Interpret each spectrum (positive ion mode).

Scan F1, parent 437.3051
strong (>30%): 95.0856 [C7H11+] 105.0699 [C8H9+] 107.0855 [C8H11+] 119.0856 [C9H11+] 131.0855 [C10H11+] 133.1012 144.0445 145.0480 145.1012 [C11H13+] 159.1169 [C12H15+] 163.1482 [C12H19+] 173.1325 [C13H17+] 187.1481 [C14H19+] 191.1431 [C13H19O+] 201.1637 [C15H21+] 235.1330 [C14H19O3+] 437.3049 [C29H41O3+ (precursor)]
medium (5-30%): 147.1168 [C11H15+]
Call: The ion is C29H41O3+. RT 2.7 min.

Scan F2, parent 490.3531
strong (>30%): 161.1325 [C12H17+] 273.2213 [C19H29O+] 430.3317 [C27H44NO3+ (loss of C2H4O2)] 490.3527 [C29H48NO5+ (precursor)]
medium (5-30%): 70.0655 [C4H8N+] 100.0755 [C5H10NO+] 105.0698 [C8H9+] 119.0856 [C9H11+] 121.0649 [C8H9O+] 121.1011 145.1014 [C11H13+] 147.1169 [C11H15+] 159.1170 [C12H15+] 161.0963 [C11H13O+] 255.2108 [C19H27+] 383.2949 [C26H39O2+] 412.3209 [C27H42NO2+ (loss of C2H6O3)] 472.3432 [C29H46NO4+ (loss of H2O)]
Call: The ion is C29H48NO5+. RT 2.7 min.

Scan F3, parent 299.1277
strong (>30%): 107.0492 [C7H7O+] 133.0648 [C9H9O+]
medium (5-30%): 105.0699 [C8H9+] 145.0649 [C10H9O+] 149.0597 [C9H9O2+] 235.1127 [C17H15O+ (loss of CH2O2 + H2O)] 245.0962 [C18H13O+ (loss of 3 H2O)] 263.1068 [C18H15O2+ (loss of 2 H2O)] 271.1440 281.1174 [C18H17O3+ (loss of H2O)]
weak (<5%): 121.0650 [C8H9O+] 135.0440 [C8H7O2+] 146.0580 159.0800 [C11H11O+] 211.1241 217.1027 225.1025 248.0839
Call: Neutral formula C18H18O4 ([M+H]+); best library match Enterolactone, SMILES O=C1OCC(Cc2cccc(O)c2)C1Cc1cccc(O)c1. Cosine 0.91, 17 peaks. RT 2.7 min.

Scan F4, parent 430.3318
strong (>30%): 273.2214 [C19H29O+] 430.3318 [C27H44NO3+ (precursor)]
medium (5-30%): 121.0648 [C8H9O+] 147.1168 [C11H15+] 161.1325 [C12H17+] 255.2108 [C19H27+] 383.2944 [C26H39O2+ (loss of CH5NO)]
weak (<5%): 93.0700 [C7H9+] 100.0757 [C5H10NO+] 105.0699 [C8H9+] 107.0855 [C8H11+] 119.0856 [C9H11+] 133.1010 135.0802 [C9H11O+] 159.1168 [C12H15+] 161.0963 [C11H13O+] 165.0913 [C10H13O2+] 412.3225 [C27H42NO2+ (loss of H2O)]
Call: Tentative composition C27H44NO3+. RT 2.8 min.

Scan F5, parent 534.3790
strong (>30%): 474.3578 [C29H48NO4+ (loss of C2H4O2)] 534.3793 [C31H52NO6+ (precursor)]
medium (5-30%): 70.0655 [C4H8N+] 100.0758 [C5H10NO+] 119.0856 [C9H11+] 121.0648 [C8H9O+] 147.1168 [C11H15+] 161.0963 [C11H13O+] 161.1326 [C12H17+] 173.1325 [C13H17+] 178.1228 [C11H16NO+] 255.2108 [C19H27+] 281.2262 [C21H29+] 299.2371 [C21H31O+] 317.2477 [C21H33O2+] 427.3208 [C28H43O3+] 456.3469 [C29H46NO3+ (loss of C2H6O3)] 516.3681 [C31H50NO5+ (loss of H2O)]
Call: The ion is best explained as C31H52NO6+. RT 2.8 min.

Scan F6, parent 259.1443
strong (>30%): 231.1495 [C14H19N2O+ (loss of CO)] 259.1443 [C15H19N2O2+ (precursor)]
medium (5-30%): 94.0652 [C6H8N+] 122.0601 [C7H8NO+] 189.1022 [C11H13N2O+ (loss of C4H6O)] 203.1546 [C13H19N2+ (loss of C2O2)] 214.1229 [C14H16NO+ (loss of CH3NO)] 216.1254
weak (<5%): 95.0493 [C6H7O+] 124.0758 136.1118 138.0914 [C8H12NO+] 174.1152 188.1307 203.1177 [C12H15N2O+ (loss of C3H4O)] 215.0819 216.1403 242.1168
Call: The ion is C15H19N2O2+. RT 2.8 min.

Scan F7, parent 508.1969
strong (>30%): 133.0648 [C9H9O+] 165.0547 [C9H9O3+] 285.1120 [C17H17O4+] 303.1225 [C17H19O5+]
medium (5-30%): 81.0700 [C6H9+] 105.0702 [C8H9+] 153.0546 [C8H9O3+] 188.0705 [C11H10NO2+] 232.0970 [C13H14NO3+]
weak (<5%): 107.0490 107.0852 123.0441 131.0857 145.1011 161.1339 165.0913 490.2917 499.1079
Call: The ion is best explained as C28H30NO8+. RT 2.8 min.

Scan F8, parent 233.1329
strong (>30%): 91.0543 [C7H7+] 233.1328 [C18H17+ (precursor)]
medium (5-30%): 105.0700 [C8H9+] 117.0700 [C9H9+] 155.0856 [C12H11+ (loss of C6H6)] 191.0854 [C15H11+ (loss of C3H6)] 203.0854 [C16H11+ (loss of C2H6)] 204.0933 [C16H12+•] 205.1013 [C16H13+ (loss of C2H4)] 218.1090 [C17H14+•]
weak (<5%): 79.0544 [C6H7+] 81.0338 95.0858 [C7H11+] 107.0856 [C8H11+] 129.0698 [C10H9+] 141.0701 [C11H9+ (loss of C7H8)] 178.0776 217.1017 [C17H13+ (loss of CH4)]
Call: The ion is C18H17+. RT 2.8 min.

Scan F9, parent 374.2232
strong (>30%): 235.1232 [C16H15N2+] 249.1388 [C17H17N2+] 250.1466 [C17H18N2+•] 374.2234 [C24H28N3O+ (precursor)]
medium (5-30%): 220.0992 [C15H12N2+•] 221.1074 [C15H13N2+] 251.1543 [C17H19N2+]
weak (<5%): 81.0699 206.0838
Call: Formula only (level 4): C24H27N3O, [M+H]+. RT 2.9 min.

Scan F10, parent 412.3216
strong (>30%): 112.0757 [C6H10NO+] 412.3219 [C27H42NO2+ (precursor)]
medium (5-30%): 84.0809 [C5H10N+] 161.1325 [C12H17+] 271.2057 [C19H27O+] 337.2528 [C24H33O+ (loss of C3H9NO)]
weak (<5%): 76.0396 [C2H6NO2+] 81.0700 [C6H9+] 95.0856 [C7H11+] 105.0700 [C8H9+] 107.0854 [C8H11+] 119.0857 [C9H11+] 124.1121 [C8H14N+] 157.1012 [C12H13+] 159.1169 [C12H15+] 209.1326 [C16H17+] 213.1644 [C16H21+] 319.2424 [C24H31+ (loss of C3H11NO2)]
Call: The ion is C27H42NO2+. RT 2.9 min.

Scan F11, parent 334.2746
strong (>30%): 91.0543 [C7H7+] 334.2742 [C21H36NO2+ (precursor)]
medium (5-30%): 119.0856 [C9H11+] 242.2120 [C14H28NO2+ (loss of C7H8)]
weak (<5%): 82.8767 104.1065 209.1708 211.9910
Call: Ion C21H36NO2+, likely [M]+ of C21H36NO2; structure open. RT 2.9 min.
Structure candidates for C21H36NO2 [M]+, most likely first: C[N+](C)(CCCCCCCCCCCC(=O)O)Cc1ccccc1 (in silico): 0.12; CCc1ccc(C[N+](C)(C)CCCCCCCCCC(=O)O)cc1 (in silico): 0.04; something else: 0.84

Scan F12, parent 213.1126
strong (>30%): 73.0651 [C4H9O+] 139.0389 [C7H7O3+ (loss of C4H10O)] 141.0547 [C7H9O3+ (loss of C4H8O)] 213.1121 [C11H17O4+ (precursor)]
medium (5-30%): 81.0337 [C5H5O+] 81.0699 [C6H9+] 83.0492 [C5H7O+] 88.0758 93.0699 [C7H9+] 95.0490 [C6H7O+] 97.0647 [C6H9O+] 109.0284 [C6H5O2+] 111.0439 [C6H7O2+] 113.0596 [C6H9O2+] 124.0520 [C7H8O2+•] 125.0594 [C7H9O2+ (loss of C4H8O2)] 140.0465 [C7H8O3+•]
weak (<5%): 71.0494 [C4H7O+]
Call: The ion is C11H17O4+. RT 2.9 min.

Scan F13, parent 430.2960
strong (>30%): 76.0396 [C2H6NO2+] 209.1327 [C16H17+] 227.1434 [C16H19O+] 319.2421 [C24H31+] 337.2527 [C24H33O+ (loss of C2H7NO3)] 412.2839 [C26H38NO3+ (loss of H2O)] 412.3234
medium (5-30%): 95.0856 [C7H11+] 107.0855 [C8H11+] 112.0758 [C6H10NO+] 119.0856 [C9H11+] 145.1013 [C11H13+] 158.0814 [C7H12NO3+] 159.1169 [C12H15+] 161.1325 [C12H17+] 199.1480 [C15H19+] 213.1638 [C16H21+] 227.1786 [C17H23+]
Call: The ion is C26H40NO4+. Class: Steroids and steroid derivatives. RT 2.9 min.

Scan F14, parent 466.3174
strong (>30%): 337.2526 [C24H33O+] 412.2847 [C26H38NO3+ (loss of 3 H2O)]
medium (5-30%): 76.0396 [C2H6NO2+] 81.0702 [C6H9+] 95.0857 [C7H11+] 105.0702 [C8H9+] 107.0854 [C8H11+] 145.1014 [C11H13+] 157.1009 [C12H13+] 158.0813 [C7H12NO3+] 159.1172 [C12H15+] 199.1474 [C15H19+] 209.1325 [C16H17+] 213.1642 [C16H21+] 225.1639 [C17H21+] 227.1437 [C16H19O+] 319.2419 [C24H31+] 430.2938
Call: [M+H]+ of glycocholic acid (C26H43NO6); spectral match. CC(CCC(=O)NCC(=O)O)C1CCC2C3C(O)CC4CC(O)CCC4(C)C3CC(O)C12C. RT 2.9 min.

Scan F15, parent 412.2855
strong (>30%): 84.0810 [C5H10N+] 112.0757 [C6H10NO+] 209.1323 [C16H17+] 319.2415 [C24H31+ (loss of C2H7NO3)] 337.2528 [C24H33O+ (loss of C2H5NO2)]
medium (5-30%): 76.0395 [C2H6NO2+] 81.0700 [C6H9+] 93.0700 [C7H9+] 95.0856 [C7H11+] 105.0698 [C8H9+] 107.0855 [C8H11+] 119.0853 [C9H11+] 133.1012 157.1012 [C12H13+] 158.0808 [C7H12NO3+] 159.1166 [C12H15+] 161.1328 [C12H17+] 227.1437 [C16H19O+]
Call: The ion is C26H38NO3+. RT 2.9 min.

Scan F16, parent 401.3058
strong (>30%): 93.0700 [C7H9+] 95.0856 [C7H11+] 105.0699 [C8H9+] 119.0491 [C8H7O+] 145.1012 [C11H13+] 347.2729 [C26H35+ (loss of 3 H2O)] 365.2833 [C26H37O+ (loss of 2 H2O)] 383.2980 401.3034 [C26H41O3+ (precursor)]
medium (5-30%): 81.0701 [C6H9+] 107.0856 [C8H11+] 133.1011 143.0858 [C11H11+] 159.1171 [C12H15+] 169.1017 [C13H13+] 187.1477 [C14H19+] 239.1798 [C18H23+] 251.1796
Call: The ion is C26H41O3+. Class: Steroids and steroid derivatives. RT 2.9 min.

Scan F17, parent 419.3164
strong (>30%): 93.0699 [C7H9+] 95.0857 [C7H11+] 107.0855 [C8H11+] 143.0854 [C11H11+] 145.1013 [C11H13+] 157.1014 [C12H13+] 159.1161 [C12H15+] 251.1801 347.2722 365.2837 [C26H37O+ (loss of 3 H2O)] 383.2944 [C26H39O2+ (loss of 2 H2O)] 401.3054 [C26H41O3+ (loss of H2O)]
medium (5-30%): 81.0700 [C6H9+] 109.1014 [C8H13+] 119.0855 [C9H11+] 171.1169 [C13H15+] 213.1637 [C16H21+] 239.1795
Call: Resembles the [M+H]+ spectrum of 3a,7k-chenodeoxy-cholic-acid (CC(CCC(=O)O)C1CCC2C3C(=O)CC4CC(O)CCC4(C)C3CCC12C, m/z 391.2843); the precursor differs by +C2H4. So [M+H]+ of C26H42O4. Treat the relationship as a lead only. RT 2.9 min.

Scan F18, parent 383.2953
strong (>30%): 95.0857 [C7H11+] 239.1801 [C18H23+] 251.1800 [C19H23+] 347.2731 [C26H35+ (loss of 2 H2O)] 365.2836 [C26H37O+ (loss of H2O)] 383.2942 [C26H39O2+ (precursor)]
medium (5-30%): 81.0704 [C6H9+] 93.0700 [C7H9+] 105.0702 [C8H9+] 107.0859 [C8H11+] 109.1011 [C8H13+] 133.1008 143.0855 [C11H11+] 145.1009 [C11H13+] 169.1011 [C13H13+] 183.1172 [C14H15+] 187.1486 [C14H19+] 197.1327 [C15H17+]
Call: The ion is C26H39O2+. Class: Steroids and steroid derivatives. RT 2.9 min.

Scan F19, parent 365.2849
strong (>30%): 95.0856 [C7H11+] 143.0856 [C11H11+] 145.1014 [C11H13+] 169.1014 [C13H13+] 183.1168 [C14H15+] 195.1168 [C15H15+] 225.1645 [C17H21+] 251.1795 [C19H23+] 265.1958 [C20H25+] 283.2058 [C20H27O+ (loss of C6H10)] 347.2754
medium (5-30%): 93.0700 [C7H9+] 107.0856 [C8H11+] 113.0959 [C7H13O+] 119.0858 [C9H11+] 157.1014 [C12H13+] 209.1329 [C16H17+] 309.2220 [C22H29O+ (loss of C4H8)]
Call: The ion is C26H37O+. Co-elutes with F16, which gives this ion as a fragment: possibly formed in the source. RT 2.9 min.

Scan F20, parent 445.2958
strong (>30%): 109.0648 [C7H9O+] 121.0648 [C8H9O+] 331.2270 [C21H31O3+] 409.2738 [C27H37O3+ (loss of 2 H2O)] 427.2843 [C27H39O4+ (loss of H2O)] 445.2953 [C27H41O5+ (precursor)]
medium (5-30%): 81.0700 [C6H9+] 95.0855 [C7H11+] 105.0699 [C8H9+] 107.0855 [C8H11+] 119.0855 [C9H11+] 125.0961 [C8H13O+] 145.1013 [C11H13+] 157.1014 [C12H13+] 165.1275 [C11H17O+] 173.0962 [C12H13O+] 227.1431 [C16H19O+] 391.2631 [C27H35O2+ (loss of 3 H2O)]
Call: Ion C27H41O5+, likely [M+H]+ of C27H40O5; structure open. RT 2.9 min.
Structure candidates for C27H40O5 [M+H]+, most likely first: CC1CCC2(OC1)OC1CC3C4CCC5=CC(O)C(O)CC5(C)C4CC(=O)C3(C)C1C2C: 0.19; CC1CCC2(OC1)OC1CC3C4CCC5CC(O)(O)CCC5(C)C4=CC(=O)C3(C)C1C2C: 0.05; something else: 0.76

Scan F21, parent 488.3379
strong (>30%): 161.1325 [C12H17+] 271.2057 [C19H27O+] 428.3163 [C27H42NO3+ (loss of C2H4O2)] 488.3379 [C29H46NO5+ (precursor)]
medium (5-30%): 70.0655 [C4H8N+] 93.0699 [C7H9+] 100.0758 [C5H10NO+] 105.0701 [C8H9+] 107.0855 [C8H11+] 119.0855 [C9H11+] 121.0648 [C8H9O+] 156.1021 [C8H14NO2+] 161.0963 [C11H13O+] 253.1957 [C19H25+] 381.2788 [C26H37O2+] 410.3051 [C27H40NO2+ (loss of C2H6O3)] 470.3282 [C29H44NO4+ (loss of H2O)]
weak (<5%): 123.0805 [C8H11O+]
Call: The ion is C29H46NO5+. Class: Steroids and steroid derivatives. RT 3.0 min.

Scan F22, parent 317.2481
strong (>30%): 81.0337 [C5H5O+] 81.0701 [C6H9+] 93.0699 [C7H9+] 317.2478 [C21H33O2+ (precursor)]
medium (5-30%): 71.0858 [C5H11+] 79.0545 [C6H7+] 91.0543 [C7H7+] 95.0493 [C6H7O+] 95.0857 [C7H11+] 105.0699 [C8H9+] 107.0859 [C8H11+] 119.0857 [C9H11+] 121.0651 [C8H9O+] 121.1013 131.0858 [C10H11+] 133.1012 193.1223 [C12H17O2+] 299.2371 [C21H31O+ (loss of H2O)]
Call: The ion is C21H33O2+. RT 3.0 min.
Structure candidates for C21H32O2 [M+H]+, most likely first: CCCCCC(=O)C=CC=CCCCCCCCc1ccco1 (in silico): 0.11; something else: 0.89

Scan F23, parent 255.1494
strong (>30%): 130.0652 [C9H8N+] 185.1073 [C12H13N2+ (loss of C4H6O)] 255.1492 [C16H19N2O+ (precursor)]
medium (5-30%): 118.0652 [C8H8N+] 138.0913 [C8H12NO+] 168.0808 [C12H10N+ (loss of C4H9NO)] 199.1230 [C13H15N2+ (loss of C3H4O)]
weak (<5%): 81.0338 93.0700 95.0856 [C7H11+] 110.0963 132.0809 144.0808 158.0965 182.0963 195.1378 210.1283 227.1541 [C15H19N2+ (loss of CO)]
Call: The ion is C16H19N2O+. RT 3.0 min.

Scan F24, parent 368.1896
strong (>30%): 86.0061 [C3H4NS+] 132.0114 [C4H6NO2S+] 308.1679 [C17H26NO2S+ (loss of C2H4O2)] 322.1837 [C18H28NO2S+ (loss of CH2O2)] 368.1889 [C19H30NO4S+ (precursor)]
medium (5-30%): 79.0544 [C6H7+] 81.0701 [C6H9+] 91.0542 [C7H7+] 93.0699 [C7H9+] 95.0857 [C7H11+] 100.1122 [C6H14N+] 105.0699 [C8H9+] 107.0855 [C8H11+] 116.0707 [C5H10NO2+] 117.0696 [C9H9+] 119.0856 [C9H11+] 187.1476 [C14H19+] 262.1619 [C16H24NS+]
Call: Ion C19H30NO4S+, likely [M+H]+ of C19H29NO4S; structure open. RT 3.0 min.

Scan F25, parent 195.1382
strong (>30%): 79.0544 [C6H7+] 81.0337 [C5H5O+] 81.0701 [C6H9+] 83.0493 [C5H7O+] 91.0543 [C7H7+] 93.0700 [C7H9+] 121.0648 [C8H9O+ (loss of C4H10O)] 195.1381 [C12H19O2+ (precursor)]
medium (5-30%): 95.0855 [C7H11+] 97.0649 [C6H9O+ (loss of C6H10O)] 105.0698 [C8H9+ (loss of C4H10O2)] 107.0492 [C7H7O+ (loss of C5H12O)] 107.0855 [C8H11+ (loss of C4H8O2)] 117.0700 [C9H9+ (loss of C3H10O2)] 131.0854 [C10H11+ (loss of C2H8O2)] 135.0437 136.0474 148.9771
Call: The ion is C12H19O2+. RT 3.0 min.

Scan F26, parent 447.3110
strong (>30%): 315.2319 [C21H31O2+] 411.2891 [C27H39O3+ (loss of 2 H2O)] 429.3001 [C27H41O4+ (loss of H2O)] 447.3105 [C27H43O5+ (precursor)]
medium (5-30%): 81.0701 [C6H9+] 93.0700 [C7H9+] 95.0856 [C7H11+] 97.0649 [C6H9O+] 105.0700 [C8H9+] 107.0855 [C8H11+] 109.0649 [C7H9O+] 119.0856 [C9H11+] 133.1012 145.1012 [C11H13+] 173.1325 [C13H17+] 183.1378 187.1482 [C14H19+] 297.2211 [C21H29O+]
Call: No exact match. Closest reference: Hecogenin, CC1CCC2(OC1)OC1CC3C4CCC5CC(O)CCC5(C)C4CC(=O)C3(C)C1C2C ([M+H]+ 431.3156), shifted by +15.9949 (+O). Ion C27H43O5+, neutral C27H42O5. Likely change: an extra oxygen (hydroxylated or oxidized form). The link is tentative. RT 3.0 min.

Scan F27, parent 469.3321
strong (>30%): 81.0700 [C6H9+] 95.0856 [C7H11+] 105.0700 [C8H9+] 107.0855 [C8H11+] 109.1013 [C8H13+] 119.0856 [C9H11+] 121.1012 133.1012 145.1012 [C11H13+] 147.1170 [C11H15+] 159.1170 [C12H15+] 173.1326 [C13H17+] 185.1324 [C14H17+] 187.1482 [C14H19+] 199.1481 [C15H19+] 201.1638 [C15H21+] 213.1638 [C16H21+] 405.3156 [C29H41O+ (loss of CH2O2 + H2O)]
Call: Ion C30H45O4+, likely [M+H]+ of C30H44O4; structure open. RT 3.0 min.

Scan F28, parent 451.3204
strong (>30%): 81.0701 [C6H9+] 95.0855 [C7H11+] 105.0699 [C8H9+] 107.0855 [C8H11+] 109.1012 [C8H13+] 119.0856 [C9H11+] 121.1012 133.1012 145.1013 [C11H13+] 159.1170 [C12H15+] 173.1327 [C13H17+] 175.1481 [C13H19+] 187.1481 [C14H19+] 199.1481 [C15H19+] 201.1638 [C15H21+] 205.1589 [C14H21O+] 405.3157 [C29H41O+ (loss of CH2O2)] 451.3219 [C30H43O3+ (precursor)]
Call: The ion is C30H43O3+. Class: Prenol lipids. RT 3.1 min.

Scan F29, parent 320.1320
strong (>30%): 91.0543 [C7H7+] 187.0389 [C11H7O3+] 188.0468 [C11H8O3+•] 235.0423 [C12H11O3S+ (loss of C5H11N)] 320.1313 [C17H22NO3S+ (precursor)]
medium (5-30%): 84.0808 [C5H10N+] 86.0966 [C5H12N+] 112.0756 [C6H10NO+] 131.0492 [C9H7O+] 135.0441 [C8H7O2+] 152.1073 [C9H14NO+] 159.0440 [C10H7O2+] 160.0518 [C10H8O2+•] 169.0314 [C8H9O2S+] 193.0311 [C10H9O2S+] 207.0471 [C11H11O2S+] 220.0186 [C11H8O3S+•] 228.2330
Call: Ion C17H22NO3S+, likely [M+H]+ of C17H21NO3S; structure open. RT 3.1 min.

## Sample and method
Listed for the study as a whole: Homo sapiens, Solanum lycopersicum
Instrument: Q Exactive
Sample metadata: method: C18-RTshift chromatography, positive mode, Q Exactive; group: mixture percent fecal 1_fecal 2_tomato_serum: 40_20_20_20; material: mixture of extracts; extract: 70/30 methanol/water, SPE
Title: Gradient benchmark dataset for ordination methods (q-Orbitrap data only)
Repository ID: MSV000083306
